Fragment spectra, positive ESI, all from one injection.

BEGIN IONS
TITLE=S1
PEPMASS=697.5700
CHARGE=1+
697.5708 60 C40H77N2O7+ precursor
369.3096 5 C21H41N2O3+
352.2855 13 C21H38NO3+
351.3005 9 C21H39N2O2+
333.2881 6
133.0970 8 C5H13N2O2+
116.0889 5
116.0704 18 C5H10NO2+
115.0862 100 C5H11N2O+
70.0643 14 C4H8N+
END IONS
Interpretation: Ion formula C40H77N2O7+; adduct and structure open. RT 18.1 min.

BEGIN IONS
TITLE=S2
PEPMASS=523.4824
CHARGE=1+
523.4833 81 C32H63N2O3+ precursor
506.4763 37
505.4718 100 C32H61N2O2+ (loss of H2O)
351.3354 10
334.3116 34
241.2269 20 C14H29N2O+
224.2006 47 C14H26NO+
212.2010 35 C13H26NO+
84.0807 9 C5H10N+
70.0646 72 C4H8N+
END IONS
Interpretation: Tentative composition C32H63N2O3+. RT 17.8 min.

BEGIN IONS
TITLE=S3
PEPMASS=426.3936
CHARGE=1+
426.3933 6 C26H52NO3+ precursor
409.3879 7
408.3840 32 C26H50NO2+ (loss of H2O)
384.3837 4
367.3777 22
366.3736 100 C24H48NO+ (loss of C2H4O2)
354.3722 4
348.3646 5
338.3785 10 C23H48N+ (loss of C3H4O3)
86.0598 19 C4H8NO+
END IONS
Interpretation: Likely formula C26H51NO3 ([M+H]+, ion C26H52NO3+). RT 18.6 min.
Structure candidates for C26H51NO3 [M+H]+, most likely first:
CCCCCCCCCCCCCCCCCCCCCC(=O)C(CO)NC(C)=O (in silico) (12%)
none of these (88%)

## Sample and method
Species: Burkholderia
Acquired on: impact
Preparation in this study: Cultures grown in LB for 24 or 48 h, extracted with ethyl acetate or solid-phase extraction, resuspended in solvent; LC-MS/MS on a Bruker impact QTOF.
Medium: LB
Extract: ethyl acetate
Strain: Burkholderia cenocepacia K56-2
Project: Burkholderia trimethoprim LB
Keywords: Burkholderia, Trimethoprim
